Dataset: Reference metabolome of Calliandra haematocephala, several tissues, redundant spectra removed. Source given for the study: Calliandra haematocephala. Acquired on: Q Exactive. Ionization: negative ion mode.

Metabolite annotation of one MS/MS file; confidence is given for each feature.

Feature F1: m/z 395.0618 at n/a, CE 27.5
151.040 [55] [C8H7O3-] 137.024 [31] 113.025 [35] 111.020 [42] 101.024 [39] 89.024 [49] [C3H5O3-] 88.988 [1000] [C2HO4-] 85.029 [43] [C4H5O2-] 83.050 [31] 71.014 [68] [C3H3O2-] 61.988 [54] 60.993 [153] [CHO3-] 59.014 [126] [C2H3O2-]
Result: Formula C17H16O11 ([M-H]-), rings plus double bonds: 10. No structure assigned.

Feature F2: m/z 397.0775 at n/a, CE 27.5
173.009 [261] [C6H5O6-] 154.999 [142] 129.019 [65] [C5H5O4-] 112.012 [31] 111.009 [1000] [C5H3O3-] 96.960 [53] 85.029 [164] [C4H5O2-] 83.014 [31] 72.993 [36] 67.019 [43] [C4H3O-]
Result: C17H17O11-; most likely C17H18O11 as [M-H]-. No structure assigned. Confidence 0.99.

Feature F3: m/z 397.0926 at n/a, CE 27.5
397.093 [383] [C21H17O8- (precursor)] 354.038 [244] [C18H10O8-•] 311.093 [49] [C18H15O5- (loss of C3H2O3)] 310.048 [96] 271.061 [251] [C15H11O5-] 268.037 [145] [C15H8O5-•] 256.038 [77] 243.066 [47] [C14H11O4-] 230.022 [91] 229.014 [57] 228.007 [93] 217.014 [226] 201.019 [50] 189.019 [49] 125.024 [1000] [C6H5O3-] 124.017 [59] 68.998 [50] [C3HO2-] 57.034 [93] [C3H5O-]
Result: The ion is C21H17O8-. Confidence 1.00.

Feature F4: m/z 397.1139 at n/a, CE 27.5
397.114 [45] [C18H21O10- (precursor)] 224.064 [74] 223.061 [1000] [C11H11O5-] 191.056 [55] [C7H11O6-] 179.071 [33] [C10H11O3-] 173.046 [54] [C7H9O5-] 165.051 [38] 164.048 [541] [C9H8O3-•] 155.036 [35] 150.028 [49] 149.024 [741] [C8H5O3-] 147.045 [59] [C9H7O2-] 121.030 [98] [C7H5O2-] 111.045 [37] 93.035 [40] [C6H5O-]
Result: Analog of Sinapoyl malate (COc1cc(C=CC(=O)OC(CC(=O)O)C(=O)O)cc(OC)c1O); mass difference +58.0419, +C3H6O. Likely C18H22O10, observed as [M-H]-. The scaffold is a hypothesis.

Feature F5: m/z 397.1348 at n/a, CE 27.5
397.135 [1000] [C15H25O12- (precursor)] 245.043 [44] 221.103 [42] [C9H17O6-] 175.025 [35] [C6H7O6-] 115.004 [25] [C4H3O4-] 113.024 [298] [C5H5O3-] 101.024 [87] [C4H5O3-] 99.009 [108] [C4H3O3-] 95.014 [38] [C5H3O2-] 87.009 [82] [C3H3O3-] 85.029 [354] [C4H5O2-] 83.014 [34] [C4H3O2-] 75.009 [307] [C2H3O3-] 73.030 [33] [C3H5O2-] 72.993 [38] [C2HO3-] 71.014 [245] [C3H3O2-] 59.014 [135] [C2H3O2-] 57.034 [60] [C3H5O-]
Result: The ion is C15H25O12-. Class: Organooxygen compounds. Confidence 1.00.

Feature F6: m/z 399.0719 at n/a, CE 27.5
399.071 [285] [C20H15O9- (precursor)] 273.040 [78] [C14H9O6-] 261.040 [190] [C13H9O6-] 234.049 [81] 233.045 [1000] [C12H9O5-] 215.035 [135] [C12H7O4-] 205.050 [197] [C11H9O4-] 203.035 [69] [C11H7O4-] 188.045 [52] 187.040 [397] [C11H7O3-] 169.014 [74] [C7H5O5-] 165.019 [124] [C8H5O4-] 159.045 [106] [C10H7O2-] 137.024 [67] [C7H5O3-] 135.045 [276] [C8H7O2-] 125.024 [135] [C6H5O3-] 121.030 [307] [C7H5O2-] 59.014 [89] [C2H3O2-]
Result: C20H15O9-; most likely C20H16O9 as [M-H]-. No structure assigned. Confidence 0.97.
Candidates for C20H16O9 [M-H]-, with the chance of each: Theaflagallin, O=c1cc(C2Oc3cc(O)cc(O)c3CC2O)cc2cc(O)c(O)c(O)c2c1O, p=35% | O=c1ccc2c(C3Oc4cc(O)cc(O)c4CC3O)cc(O)c(O)c2c(O)c1O, p=12% | O=C(Cc1cc(O)c(O)c(O)c1)c1ccc(O)c(-c2cc(O)c(O)c(O)c2)c1O, p=4% | none of these, p=49%

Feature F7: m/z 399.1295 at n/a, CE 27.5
399.129 [1000] [C18H23O10- (precursor)] 271.046 [19] [C11H11O8-] 169.014 [187] [C7H5O5-] 168.006 [47] [C7H4O5-•] 151.004 [113] 140.012 [34] [C6H4O4-•] 139.004 [69] 125.025 [168] [C6H5O3-] 124.017 [18] 123.009 [165] 113.025 [22] [C5H5O3-] 111.009 [24] [C5H3O3-] 107.014 [36] 101.024 [29] [C4H5O3-] 95.014 [18] [C5H3O2-] 89.024 [40] [C3H5O3-] 71.014 [59] [C3H3O2-] 59.014 [94] [C2H3O2-]
Result: C18H23O10-; most likely C18H24O10 as [M-H]-. No structure assigned. Confidence 0.99.
Candidates for C18H24O10 [M-H]-, with the chance of each: C=CC(C)(C)OC1OC(COC(=O)c2cc(O)c(O)c(O)c2)C(O)C(O)C1O, p=10% | CC(C)=CCOC1OC(COC(=O)c2cc(O)c(O)c(O)c2)C(O)C(O)C1O (in silico), p=4% | none of these, p=86%

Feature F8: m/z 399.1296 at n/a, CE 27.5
399.128 [1000] [C18H23O10- (precursor)] 329.051 [72] [C13H13O10- (loss of C5H10)] 251.114 [64] [C10H19O7-] 177.040 [228] [C6H9O6-] 169.014 [579] [C7H5O5-] 168.006 [36] 151.004 [55] 125.024 [349] [C6H5O3-] 123.009 [103] 113.024 [41] [C5H5O3-] 107.014 [67] 101.025 [63] [C4H5O3-] 96.960 [167] 85.029 [83] [C4H5O2-] 75.009 [47] [C2H3O3-] 73.029 [39] [C3H5O2-] 71.014 [102] [C3H3O2-] 59.014 [162] [C2H3O2-]
Result: C18H23O10-; most likely C18H24O10 as [M-H]-. No structure assigned. Confidence 0.97.
Candidates for C18H24O10 [M-H]-, with the chance of each: C=CC(C)(C)OC1OC(COC(=O)c2cc(O)c(O)c(O)c2)C(O)C(O)C1O, p=10% | CC(C)=CCOC1OC(COC(=O)c2cc(O)c(O)c(O)c2)C(O)C(O)C1O (in silico), p=4% | none of these, p=86%

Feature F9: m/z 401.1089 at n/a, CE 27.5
303.052 [119] [C15H11O7- (loss of C2H10O4)] 221.118 [258] [C13H17O3-] 179.035 [1000] [C9H7O4-] 166.027 [159] [C8H6O4-•] 165.019 [122] [C8H5O4-] 138.032 [91] 137.024 [147] [C7H5O3-] 135.045 [94] [C8H7O2-] 125.024 [410] [C6H5O3-] 121.030 [464] [C7H5O2-] 119.035 [85] [C4H7O4-] 113.024 [100] [C5H5O3-] 107.050 [135] [C7H7O-] 101.024 [101] [C4H5O3-] 89.024 [176] [C3H5O3-] 85.029 [96] [C4H5O2-] 71.014 [231] [C3H3O2-] 59.014 [852] [C2H3O2-]
Result: The ion is C17H21O11-. Confidence 0.99.

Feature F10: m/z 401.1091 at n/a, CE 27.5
303.051 [73] [C15H11O7- (loss of C2H10O4)] 221.118 [162] [C13H17O3-] 179.035 [1000] [C9H7O4-] 166.027 [139] [C8H6O4-•] 165.019 [131] [C8H5O4-] 138.032 [73] 137.024 [155] [C7H5O3-] 135.045 [85] [C8H7O2-] 125.024 [307] [C6H5O3-] 121.030 [371] [C7H5O2-] 119.035 [73] [C4H7O4-] 113.024 [81] [C5H5O3-] 107.050 [151] [C7H7O-] 101.024 [155] [C4H5O3-] 89.024 [146] [C3H5O3-] 85.029 [75] [C4H5O2-] 71.014 [233] [C3H3O2-] 59.014 [821] [C2H3O2-]
Result: The ion is C17H21O11-. Confidence 0.99.

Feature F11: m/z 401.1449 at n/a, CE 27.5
401.144 [768] [C18H25O10- (precursor)] 249.061 [47] [C9H13O8-] 179.035 [62] [C9H7O4-] 164.035 [45] 137.024 [1000] [C7H5O3-] 121.030 [46] [C7H5O2-] 119.035 [38] 113.024 [118] [C5H5O3-] 101.024 [166] [C4H5O3-] 99.009 [36] 93.035 [329] [C6H5O-] 89.024 [127] [C3H5O3-] 85.030 [106] [C4H5O2-] 83.014 [42] [C4H3O2-] 73.029 [63] [C3H5O2-] 71.014 [233] [C3H3O2-] 69.035 [35] 59.014 [318] [C2H3O2-]
Result: C18H25O10-; most likely C18H26O10 as [M-H]-. No structure assigned. Confidence 0.98.

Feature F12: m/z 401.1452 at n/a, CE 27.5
401.145 [1000] [C18H25O10- (precursor)] 169.014 [163] [C7H5O5-] 168.006 [50] [C7H4O5-•] 151.004 [117] 140.012 [48] [C6H4O4-•] 139.004 [68] 125.024 [147] [C6H5O3-] 124.017 [22] [C6H4O3-•] 123.009 [156] 111.009 [36] [C5H3O3-] 107.014 [37] 101.024 [41] [C4H5O3-] 95.014 [23] [C5H3O2-] 85.029 [22] [C4H5O2-] 83.014 [20] [C4H3O2-] 73.029 [18] [C3H5O2-] 71.014 [45] [C3H3O2-] 59.014 [46] [C2H3O2-]
Result: C18H25O10-; most likely C18H26O10 as [M-H]-. No structure assigned. Confidence 1.00.

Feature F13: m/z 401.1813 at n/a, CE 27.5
401.181 [267] [C19H29O9- (precursor)] 228.132 [76] 227.129 [931] [C12H19O4-] 191.056 [128] [C7H11O6-] 184.143 [84] 183.139 [1000] [C11H19O2-] 173.045 [207] [C7H9O5-] 165.128 [272] [C11H17O-] 155.035 [72] [C7H7O4-] 111.045 [57] [C6H7O2-] 93.035 [61] [C6H5O-]
Result: The ion is C19H29O9-. Confidence 0.98.

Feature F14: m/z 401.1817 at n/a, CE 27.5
327.218 [394] 240.132 [64] 239.129 [914] [C13H19O4-] 229.145 [58] [C12H21O4-] 221.119 [54] [C13H17O3-] 211.134 [68] [C12H19O3-] 197.118 [162] [C11H17O3-] 196.143 [63] 195.139 [1000] [C12H19O2-] 177.128 [61] [C12H17O-] 171.103 [94] [C9H15O3-] 153.128 [162] [C10H17O-] 125.024 [106] [C6H5O3-] 96.960 [230] 91.040 [72] [C3H7O3-] 85.029 [67] [C4H5O2-] 71.014 [72] [C3H3O2-] 59.014 [213] [C2H3O2-]
Result: C19H29O9-; most likely C19H30O9 as [M-H]-. No structure assigned. Confidence 0.94.

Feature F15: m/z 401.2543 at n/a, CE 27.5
313.072 [70] 121.030 [254] [C7H5O2-] 59.014 [1000] [C2H3O2-]
Result: The ion is C21H37O7-. Confidence 0.98.

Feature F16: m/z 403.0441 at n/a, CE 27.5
305.066 [847] [C15H13O7- (loss of H3PO4)] 251.077 [277] 169.014 [311] [C7H5O5-] 167.035 [122] [C8H7O4-] 165.019 [102] [C8H5O4-] 151.004 [148] 137.024 [149] [C7H5O3-] 125.024 [680] [C6H5O3-] 123.009 [220] 101.024 [138] [C4H5O3-] 96.970 [1000] [H2O4P-] 96.960 [539] 89.025 [264] [C3H5O3-] 87.009 [130] [C3H3O3-] 78.959 [673] [O3P-] 71.014 [162] [C3H3O2-] 61.988 [221] 59.014 [143] [C2H3O2-]
Result: The ion is C15H16O11P-. Confidence 0.91.

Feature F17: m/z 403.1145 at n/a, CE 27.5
403.114 [1000] [C19H19N2O8- (precursor)] 371.089 [436] [C18H15N2O7- (loss of CH4O)] 327.099 [625] [C17H15N2O5- (loss of C2H4O3)] 309.088 [158] [C17H13N2O4- (loss of C2H6O4)] 287.150 [162] 283.109 [569] [C16H15N2O3-] 268.085 [125] [C15H12N2O3-•] 253.062 [248] [C14H9N2O3-] 241.098 [130] [C14H13N2O2-] 240.105 [104] 239.119 [240] [C15H15N2O-] 224.095 [116] [C14H12N2O-•] 190.051 [264] [C10H8NO3-] 176.035 [102] [C9H6NO3-] 160.040 [93] [C9H6NO2-] 158.025 [95] 132.046 [230] [C8H6NO-] 59.014 [290] [C2H3O2-]
Result: C19H19N2O8-; most likely C19H20N2O8 as [M-H]-. No structure assigned. Confidence 0.91.

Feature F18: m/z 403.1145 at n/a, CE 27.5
403.114 [1000] [C19H19N2O8- (precursor)] 371.089 [436] [C18H15N2O7- (loss of CH4O)] 327.099 [625] [C17H15N2O5- (loss of C2H4O3)] 309.088 [158] [C17H13N2O4- (loss of C2H6O4)] 287.150 [162] 283.109 [569] [C16H15N2O3-] 268.085 [125] [C15H12N2O3-•] 253.062 [248] [C14H9N2O3-] 241.098 [130] [C14H13N2O2-] 240.105 [104] 239.119 [240] [C15H15N2O-] 224.095 [116] [C14H12N2O-•] 190.051 [264] [C10H8NO3-] 176.035 [102] [C9H6NO3-] 160.040 [93] [C9H6NO2-] 158.025 [95] 132.046 [230] [C8H6NO-] 59.014 [290] [C2H3O2-]
Result: C19H19N2O8-; most likely C19H20N2O8 as [M-H]-. No structure assigned. Confidence 0.91.

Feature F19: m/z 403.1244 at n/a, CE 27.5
403.124 [1000] [C17H23O11- (precursor)] 306.077 [110] 272.089 [43] 169.014 [188] [C7H5O5-] 168.006 [44] [C7H4O5-•] 151.004 [135] 143.046 [107] 140.012 [46] [C6H4O4-•] 139.004 [70] 128.035 [56] 125.024 [164] [C6H5O3-] 123.009 [168] 111.009 [32] [C5H3O3-] 107.014 [41] 101.024 [56] [C4H5O3-] 85.029 [39] [C4H5O2-] 71.014 [61] [C3H3O2-] 59.014 [70] [C2H3O2-]
Result: C17H23O11-; most likely C17H24O11 as [M-H]-. No structure assigned. Confidence 0.99.
Candidates for C17H24O11 [M-H]-, with the chance of each: CC(O)C(C)OC1OC(COC(=O)c2cc(O)c(O)c(O)c2)C(O)C(O)C1O (in silico), p=15% | none of these, p=85%

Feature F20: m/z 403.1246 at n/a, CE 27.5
403.124 [1000] [C17H23O11- (precursor)] 306.076 [97] 272.088 [34] 169.014 [200] [C7H5O5-] 168.006 [42] [C7H4O5-•] 151.004 [123] 143.046 [93] 140.012 [36] [C6H4O4-•] 139.004 [69] 128.035 [62] 125.025 [152] [C6H5O3-] 123.009 [158] 111.009 [27] [C5H3O3-] 107.014 [38] 101.024 [53] [C4H5O3-] 85.030 [37] [C4H5O2-] 71.014 [70] [C3H3O2-] 59.014 [58] [C2H3O2-]
Result: C17H23O11-; most likely C17H24O11 as [M-H]-. No structure assigned. Confidence 0.99.
Candidates for C17H24O11 [M-H]-, with the chance of each: CC(O)C(C)OC1OC(COC(=O)c2cc(O)c(O)c(O)c2)C(O)C(O)C1O (in silico), p=15% | none of these, p=85%

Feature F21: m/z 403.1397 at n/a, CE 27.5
403.142 [465] [C21H23O8- (precursor)] 359.113 [174] [C19H19O7- (loss of C2H4O)] 306.070 [97] 305.066 [1000] [C15H13O7- (loss of C6H10O)] 261.076 [59] [C14H13O5-] 221.045 [113] [C11H9O5-] 219.066 [219] [C12H11O4-] 179.035 [214] [C9H7O4-] 167.035 [248] [C8H7O4-] 165.019 [233] [C8H5O4-] 164.012 [60] 139.040 [225] [C7H7O3-] 137.024 [295] [C7H5O3-] 125.024 [885] [C6H5O3-] 123.009 [92] 109.030 [185] [C6H5O2-] 97.029 [55] [C5H5O2-] 59.014 [84] [C2H3O2-]
Result: C21H23O8-; most likely C21H24O8 as [M-H]-. No structure assigned. Confidence 0.99.

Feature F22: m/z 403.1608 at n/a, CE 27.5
371.090 [68] 327.098 [129] 283.108 [93] 255.123 [454] [C13H19O5-] 242.111 [81] 241.108 [826] [C12H17O5-] 211.135 [70] [C12H19O3-] 197.118 [531] [C11H17O3-] 181.087 [109] [C10H13O3-] 153.092 [202] [C9H13O2-] 119.035 [76] [C4H7O4-] 113.025 [112] [C5H5O3-] 101.024 [140] [C4H5O3-] 89.024 [180] [C3H5O3-] 85.030 [105] [C4H5O2-] 73.029 [99] [C3H5O2-] 71.014 [244] [C3H3O2-] 59.014 [1000] [C2H3O2-]
Result: The ion is C18H27O10-. Confidence 1.00.

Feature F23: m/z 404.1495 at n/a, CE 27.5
307.079 [76] 306.076 [1000] [C10H16N3O6S- (loss of C6H10O)] 288.066 [110] [C10H14N3O5S-] 272.089 [344] [C10H14N3O6-] 254.078 [244] [C10H12N3O5-] 210.088 [119] 179.046 [146] [C8H7N2O3-] 177.034 [75] 160.007 [202] [C5H6NO3S-] 143.046 [778] [C5H7N2O3-] 128.035 [586] [C5H6NO3-] 99.056 [209] [C4H7N2O-] 87.056 [80] [C3H7N2O-] 86.025 [85] [C3H4NO2-] 74.025 [241] [C2H4NO2-] 71.014 [133] [C3H3O2-] 59.014 [206] [C2H3O2-] 58.030 [113] [C2H4NO-]
Result: C16H26N3O7S-; most likely C16H27N3O7S as [M-H]-. No structure assigned. Confidence 0.98.
Candidates for C16H27N3O7S [M-H]-, with the chance of each: CCCC(CC=O)SCC(NC(=O)CCC(N)C(=O)O)C(=O)NCC(=O)O, p=20% | none of these, p=80%

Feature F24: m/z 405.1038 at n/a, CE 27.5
405.103 [1000] [C16H21O12- (precursor)] 313.056 [68] [C13H13O9- (loss of C3H8O3)] 169.014 [233] [C7H5O5-] 168.006 [31] [C7H4O5-•] 151.004 [175] 140.011 [23] 139.004 [70] 125.024 [204] [C6H5O3-] 123.009 [167] 113.025 [47] [C5H5O3-] 107.014 [44] 101.024 [74] [C4H5O3-] 95.014 [32] [C5H3O2-] 89.024 [80] [C3H5O3-] 85.029 [38] [C4H5O2-] 73.029 [24] [C3H5O2-] 71.014 [96] [C3H3O2-] 59.014 [122] [C2H3O2-]
Result: C16H21O12-; most likely C16H22O12 as [M-H]-. No structure assigned. Confidence 1.00.

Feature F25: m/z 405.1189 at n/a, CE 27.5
405.118 [129] [C20H21O9- (precursor)] 297.061 [158] 243.066 [580] [C14H11O4-] 242.058 [1000] [C14H10O4-•] 177.019 [126] [C9H5O4-] 163.040 [76] [C9H7O3-] 153.019 [160] [C7H5O4-] 151.004 [696] 125.024 [541] 123.009 [168] 109.030 [72] 108.022 [139] [C6H4O2-•] 107.014 [587] 97.029 [311] 95.014 [99] 79.019 [301] [C5H3O-] 69.035 [477] 59.014 [88]
Result: Tentative: trichocarpin (C20H22O9, [M-H]-), O=C(OCc1ccccc1)c1cc(O)ccc1OC1OC(CO)C(O)C(O)C1O, or a close isomer.

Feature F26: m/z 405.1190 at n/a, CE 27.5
405.119 [53] [C20H21O9- (precursor)] 244.069 [90] 243.066 [1000] [C14H11O4-] 152.012 [166] [C7H4O4-•] 137.024 [64] 135.009 [145] 123.009 [63] 109.030 [39] [C6H5O2-] 108.022 [171] [C6H4O2-•] 91.019 [142]
Result: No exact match. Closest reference: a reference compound, O=C(Cc1ccccc1)c1ccc(OC2OC(CO)C(O)C(O)C2O)cc1O ([M-H]- 389.1242), shifted by +15.9949 (+O). Ion C20H21O9-, neutral C20H22O9. Most simply an extra oxygen (hydroxylated or oxidized form), position undetermined. The link is tentative.

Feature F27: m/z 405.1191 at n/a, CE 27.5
405.119 [183] [C20H21O9- (precursor)] 297.061 [169] 243.066 [648] [C14H11O4-] 242.058 [1000] [C14H10O4-•] 199.077 [86] 177.019 [116] [C9H5O4-] 153.019 [161] [C7H5O4-] 151.004 [741] 125.025 [627] 123.009 [173] 109.030 [79] 108.022 [229] [C6H4O2-•] 107.014 [687] 97.030 [318] 95.014 [97] 79.019 [351] [C5H3O-] 69.035 [474] 59.014 [175]
Result: [M-H]- of C20H22O9. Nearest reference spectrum trichocarpin, O=C(OCc1ccccc1)c1cc(O)ccc1OC1OC(CO)C(O)C(O)C1O; the fit is partial, so an isomer is as likely.

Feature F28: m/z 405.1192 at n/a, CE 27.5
244.070 [92] 243.066 [1000] [C14H11O4-] 199.076 [123] [C13H11O2-] 151.004 [172] 125.024 [135] [C6H5O3-] 107.014 [74] 83.014 [45] [C4H3O2-] 81.035 [92] 65.003 [40] [C4HO-] 59.014 [50] [C2H3O2-]
Result: Level 3: related to the [M-H]- ion of garcimangosone D, O=C(c1ccccc1)c1c(O)cc(O)cc1OC1OC(CO)C(O)C(O)C1O, with +CH2 (+14.0157 Da). Likely C20H22O9, observed as [M-H]-. Likely change: one more CH2 (methylated form or homolog). The formula is firmer than the structure.

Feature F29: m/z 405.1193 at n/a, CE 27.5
244.070 [94] 243.066 [1000] [C14H11O4-] 199.076 [125] [C13H11O2-] 151.004 [178] 125.024 [134] [C6H5O3-] 107.014 [71] 83.014 [41] [C4H3O2-] 81.035 [99] 71.014 [38] 65.003 [45] [C4HO-] 59.014 [100] [C2H3O2-]
Result: Level 3: related to the [M-H]- ion of garcimangosone D, O=C(c1ccccc1)c1c(O)cc(O)cc1OC1OC(CO)C(O)C(O)C1O, with +CH2 (+14.0157 Da). That gives C20H22O9 ([M-H]-). The scaffold is a hypothesis.
